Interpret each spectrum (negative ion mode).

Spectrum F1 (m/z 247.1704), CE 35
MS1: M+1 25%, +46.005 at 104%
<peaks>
> 63.0097 90
> 68.9694 105
> 108.9020 112
> 147.0810 150 = C10H11O-
> 155.8968 105
> 175.0760 244 = C11H11O2- (loss of C5H12)
> 176.0839 208 = C11H12O2-•
> 219.1743 118 = C15H23O- (loss of CO)
> 233.1556 102
> 247.1698 999 = C16H23O2- (precursor)
</peaks>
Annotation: Ion formula C16H23O2-; adduct and structure open. (p = 0.97). RT = 0.7 min.
Ranked candidates for C16H24O2 [M-H]-: Cc1cc(C(C)(C)CC(C)(C)C)cc(C=O)c1O (23%); Cc1cc(C=O)c(O)c(C(C)(C)CC(C)(C)C)c1 (10%); something else (67%)

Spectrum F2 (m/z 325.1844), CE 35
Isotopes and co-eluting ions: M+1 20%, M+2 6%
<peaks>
> 170.0038 15
> 183.0118 451 = C8H7O3S-
> 184.0200 45
> 197.0274 19 = C9H9O3S-
> 325.1839 999 = C18H29O3S- (precursor)
</peaks>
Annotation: Ion formula C18H29O3S-; adduct and structure open. (p = 1.00). RT = 0.9 min

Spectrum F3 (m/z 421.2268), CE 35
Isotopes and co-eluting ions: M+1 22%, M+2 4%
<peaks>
> 80.9649 999 = HO3S-
> 421.2260 379 = C20H37O7S- (precursor)
</peaks>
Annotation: Likely formula C20H38O7S ([M-H]-, ion C20H37O7S-). Class: Fatty Acyls. (p = 0.98). RT = 0.9 min.
Ranked candidates for C20H38O7S [M-H]-: Docusate, CCCCC(CC)COC(=O)CC(C(=O)OCC(CC)CCCC)S(=O)(=O)O (30%); 1,4-dioctoxy-1,4-dioxobutane-2-sulfonic acid, CCCCCCCCOC(=O)CC(C(=O)OCCCCCCCC)S(=O)(=O)O (8%); CC(COC(=O)CC(C(=O)OCC(C)CC(C)(C)C)S(=O)(=O)O)CC(C)(C)C (7%); 1,4-di(octan-4-yloxy)-1,4-dioxobutane-2-sulfonic acid, CCCCC(CCC)OC(=O)CC(C(=O)OC(CCC)CCCC)S(=O)(=O)O (4%); 2,3-bis(2-ethylhexyl)-2-sulfobutanedioic acid, CCCCC(CC)CC(C(=O)O)C(CC(CC)CCCC)(C(=O)O)S(=O)(=O)O (4%); something else (47%)

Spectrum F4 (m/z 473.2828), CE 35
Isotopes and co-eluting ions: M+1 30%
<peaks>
> 205.1594 75 = C14H21O-
> 267.1152 11 = C14H20O3P-
> 457.2507 37 = C27H38O4P- (loss of CH4)
> 458.2569 10
> 473.2820 999 = C28H42O4P- (precursor)
</peaks>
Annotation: Likely formula C28H43O4P ([M-H]-, ion C28H42O4P-). (p = 0.98). RT = 0.9 min.
Ranked candidates for C28H43O4P [M-H]-: bis(2,4-ditert-butylphenyl) hydrogen phosphate, CC(C)(C)c1ccc(OP(=O)(O)Oc2ccc(C(C)(C)C)cc2C(C)(C)C)c(C(C)(C)C)c1 (44%); bis(3,5-ditert-butyl-4-hydroxyphenyl)phosphinic acid, CC(C)(C)c1cc(P(=O)(O)c2cc(C(C)(C)C)c(O)c(C(C)(C)C)c2)cc(C(C)(C)C)c1O (11%); bis(3,5-ditert-butylphenyl) hydrogen phosphate, CC(C)(C)c1cc(OP(=O)(O)Oc2cc(C(C)(C)C)cc(C(C)(C)C)c2)cc(C(C)(C)C)c1 (4%); something else (41%)

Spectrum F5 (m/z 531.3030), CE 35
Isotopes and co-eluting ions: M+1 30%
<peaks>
> 57.9972 48
> 73.1041 45
> 96.0067 43
> 96.0338 50
> 96.9595 192 = HO4S-
> 117.8751 48
> 123.8606 47
> 163.0312 44
> 265.1475 999 = C12H25O4S-
> 266.1510 49
> 370.0232 53
> 427.7806 52
> 433.8470 55
> 531.3064 185 = C24H51O8S2- (precursor)
</peaks>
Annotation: Ion formula C24H51O8S2-; adduct and structure open. This ion alone may not settle the call. (p = 0.92). RT = 1.0 min

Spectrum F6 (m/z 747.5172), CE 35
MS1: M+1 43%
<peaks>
> 78.9587 87 = O3P-
> 152.9954 197 = C3H6O5P-
> 171.0061 49 = C3H8O6P-
> 253.2169 947 = C16H29O2-
> 254.2203 376
> 255.2342 326
> 281.2482 999 = C18H33O2-
> 282.2515 207
> 283.2656 176
> 747.5140 820 = C40H76O10P- (precursor)
</peaks>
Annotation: Likely formula C40H77O10P ([M-H]-, ion C40H76O10P-). Class: Glycerophospholipids. (p = 0.97). RT = 1.0 min

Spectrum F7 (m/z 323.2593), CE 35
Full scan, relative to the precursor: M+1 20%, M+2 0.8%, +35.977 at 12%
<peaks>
> 223.2061 26
> 261.2584 60 = C19H33- (loss of CH2O3)
> 279.2690 999 = C19H35O- (loss of CO2)
> 280.2722 65
> 281.2483 27
</peaks>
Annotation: Likely formula C20H36O3 ([M-H]-, ion C20H35O3-). (p = 0.99). RT = 1.0 min

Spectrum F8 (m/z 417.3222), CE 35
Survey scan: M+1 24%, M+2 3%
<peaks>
> 59.0136 999 = C2H3O2-
> 374.2445 83
</peaks>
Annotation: Ion formula C23H45O6-; adduct and structure open. (p = 0.98). RT = 1.1 min

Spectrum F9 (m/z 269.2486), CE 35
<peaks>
> 59.0135 999 = C2H3O2-
> 72.9928 94
> 269.2482 221 = C17H33O2- (precursor)
</peaks>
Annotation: Ion formula C17H33O2-; adduct and structure open. (p = 0.93). RT = 1.1 min

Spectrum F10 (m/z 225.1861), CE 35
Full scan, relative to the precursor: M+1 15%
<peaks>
> 59.0135 18 = C2H3O2-
> 181.1591 6 = C12H21O- (loss of C2H4O)
> 207.1751 10 = C14H23O- (loss of H2O)
> 208.9756 7
> 225.1856 999 = C14H25O2- (precursor)
</peaks>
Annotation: Likely formula C14H26O2 ([M-H]-, ion C14H25O2-). Class: Fatty Acyls. (p = 0.99). RT = 1.1 min

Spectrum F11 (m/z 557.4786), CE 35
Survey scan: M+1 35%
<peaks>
> 199.1698 22
> 227.2013 999 = C14H27O2-
> 228.2046 49
> 255.2328 23
</peaks>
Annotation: Ion formula probably C33H65O6-. This ion alone may not settle the call. (p = 0.81). RT = 1.1 min

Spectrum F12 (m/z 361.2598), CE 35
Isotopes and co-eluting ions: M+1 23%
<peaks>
> 59.0135 999 = C2H3O2-
> 61.9881 74
> 217.0716 45
> 285.1345 23
> 301.1655 191
> 302.1670 25
</peaks>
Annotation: Ion formula C19H37O6-; adduct and structure open. (p = 0.97). RT = 1.2 min

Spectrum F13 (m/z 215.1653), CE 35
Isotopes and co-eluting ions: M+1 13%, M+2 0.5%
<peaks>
> 53.8994 26
> 59.0135 999 = C2H3O2-
> 87.0243 25
> 171.1555 30
> 215.1648 84 = C12H23O3- (precursor)
</peaks>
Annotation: Likely formula C12H24O3 ([M-H]-, ion C12H23O3-). (p = 0.95). RT = 1.2 min.
Ranked candidates for C12H24O3 [M-H]-: 3-hydroxylauric acid, CCCCCCCCCC(O)CC(=O)O (32%); something else (68%)

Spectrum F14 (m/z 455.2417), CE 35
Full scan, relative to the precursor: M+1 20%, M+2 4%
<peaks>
> 78.9587 32
> 152.9954 174 = C3H6O5P-
> 227.0327 34
> 227.2012 999 = C14H27O2-
> 228.2046 51
> 455.2408 369 = C20H40O9P- (precursor)
</peaks>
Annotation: [M-H]- of LPG 14:0, C20H41O9P (rule-based lipid annotation). RT = 1.3 min

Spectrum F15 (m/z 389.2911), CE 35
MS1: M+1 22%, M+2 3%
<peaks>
> 59.0135 999 = C2H3O2-
</peaks>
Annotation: Ion formula C21H41O6-; adduct and structure open. (p = 0.91). RT = 1.3 min

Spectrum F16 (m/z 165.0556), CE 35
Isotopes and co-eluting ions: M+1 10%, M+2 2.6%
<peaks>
> 72.9927 513 = C2HO3- (loss of C7H8)
> 74.0004 50
> 91.0546 77 = C7H7- (loss of C2H2O3)
> 92.0103 40
> 101.0391 141 = C8H5- (loss of CH2O2 + H2O)
> 117.0341 94 = C8H5O- (loss of CH4O2)
> 119.0498 510 = C8H7O- (loss of CH2O2)
> 121.0287 50
> 147.0447 999 = C9H7O2- (loss of H2O)
> 149.0093 37
> 156.8427 43
> 165.0553 252 = C9H9O3- (precursor)
</peaks>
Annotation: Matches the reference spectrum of 3-phenyllactic acid. Formula C9H10O3, ion [M-H]-, structure c1cccc(CC(O)C(=O)O)c1. Compound class: Phenylpropanoids and polyketides > Phenylpropanoic acids. RT = 1.3 min

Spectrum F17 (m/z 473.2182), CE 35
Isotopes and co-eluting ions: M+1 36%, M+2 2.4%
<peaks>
> 59.0135 999 = C2H3O2-
</peaks>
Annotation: Ion formula probably C26H33O8-. (p = 0.66). RT = 1.3 min

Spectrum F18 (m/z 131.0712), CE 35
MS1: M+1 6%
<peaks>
> 59.0134 412 = C2H3O2- (loss of C4H8O)
> 65.0740 122
> 66.0638 122
> 85.0655 999 = C5H9O- (loss of CH2O2)
> 109.9729 141
> 131.0708 446 = C6H11O3- (precursor)
</peaks>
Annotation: Ion formula C6H11O3-; adduct and structure open. (p = 1.00). RT = 1.4 min

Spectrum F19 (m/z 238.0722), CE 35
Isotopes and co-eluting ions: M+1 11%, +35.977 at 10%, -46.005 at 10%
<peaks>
> 59.0135 842 = C2H3O2-
> 64.9678 190
> 80.9972 164 = C4HO2-
> 98.0241 451 = C4H4NO2-
> 106.0657 179 = C7H8N-
> 108.9017 168
> 134.0606 235 = C8H8NO-
> 160.8212 159
> 162.0557 999 = C9H8NO2- (loss of C2H4O3)
> 170.2109 160
> 193.9997 156
</peaks>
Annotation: Ion formula C11H12NO5-; adduct and structure open. (p = 0.92). RT = 1.4 min

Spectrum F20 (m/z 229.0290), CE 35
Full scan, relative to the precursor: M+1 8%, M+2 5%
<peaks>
> 57.9753 512 = CNS-
> 59.0134 375 = C2H3O2-
> 74.0242 999 = C2H4NO2-
> 83.9431 304
> 100.0036 354 = C3H2NO3-
> 107.1255 332
> 109.0403 336 = C5H5N2O-
> 149.9738 333
> 149.9810 368
> 149.9888 354
> 186.0096 562 = C6H6N2O3S-•
> 211.1331 426
</peaks>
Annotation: Ion formula probably C8H9N2O4S-. (p = 0.75). RT = 1.4 min

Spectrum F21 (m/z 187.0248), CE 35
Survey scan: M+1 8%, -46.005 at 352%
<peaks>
> 59.0133 190 = C2H3O2-
> 71.0135 375 = C3H3O2-
> 87.0082 231 = C3H3O3-
> 99.9253 192
> 115.0031 235 = C4H3O4- (loss of C3H4O2)
> 121.0618 78
> 125.0964 76
> 145.0138 999 = C5H5O5- (loss of C2H2O)
</peaks>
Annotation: Ion formula C7H7O6-; adduct and structure open. (p = 0.98). RT = 1.4 min

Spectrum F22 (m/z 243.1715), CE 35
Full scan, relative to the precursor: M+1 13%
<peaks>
> 59.0135 999 = C2H3O2-
> 89.9980 32
> 94.9248 41
> 119.0555 33
> 130.0869 519 = C6H12NO2-
> 182.9491 38
> 199.1811 265 = C11H23N2O- (loss of CO2)
> 243.1710 583 = C12H23N2O3- (precursor)
</peaks>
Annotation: Likely formula C12H24N2O3 ([M-H]-, ion C12H23N2O3-). (p = 0.70). RT = 1.4 min

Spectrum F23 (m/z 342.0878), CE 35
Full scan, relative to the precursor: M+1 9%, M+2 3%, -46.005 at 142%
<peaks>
> 59.0134 26
> 94.9245 51
> 108.9013 50
> 110.8987 41
> 134.0468 999 = C5H4N5-
> 135.0500 34
> 138.9897 25
> 140.0371 23
> 144.1157 29
> 160.8546 27
> 183.9517 27
> 235.2182 26
> 256.1430 26
> 296.0825 31
> 314.1026 30
</peaks>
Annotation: Ion formula C12H16N5O5S-; adduct and structure open. This ion alone may not settle the call. (p = 0.96). RT = 1.4 min

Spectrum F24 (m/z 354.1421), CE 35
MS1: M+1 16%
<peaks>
> 59.0135 98 = C2H3O2-
> 162.0781 999 = C7H8N5-
</peaks>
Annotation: Likely formula C12H17N5O4 ([M+CH3COO]-, ion C14H20N5O6-). (p = 0.75). RT = 1.5 min.
Ranked candidates for C12H17N5O4 [M+CH3COO]-: N6,N6-Dimethyladenosine, CN(C)c1ncnc2c1ncn2C1OC(CO)C(O)C1O (18%); n6-ethyladenosine, CCNc1ncnc2c1ncn2C1OC(CO)C(O)C1O (4%); something else (78%)

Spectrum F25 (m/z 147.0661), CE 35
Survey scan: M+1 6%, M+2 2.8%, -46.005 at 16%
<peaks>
> 59.0135 145 = C2H3O2- (loss of C4H8O2)
> 61.9879 79
> 71.0499 999 = C4H7O- (loss of C2H4O3)
> 94.0667 25
> 98.1227 23
> 99.0447 26
> 116.8854 25
> 129.0548 24
> 138.9213 29
> 147.0658 330 = C6H11O4- (precursor)
</peaks>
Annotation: Ion formula C6H11O4-; adduct and structure open. (p = 0.99). RT = 1.5 min

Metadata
Organism: Vibrio cholerae
MS platform: Thermo Fusion Orbitrap
Material: bacterial cells
Strain: N16961 background
Method: hilic neg
Data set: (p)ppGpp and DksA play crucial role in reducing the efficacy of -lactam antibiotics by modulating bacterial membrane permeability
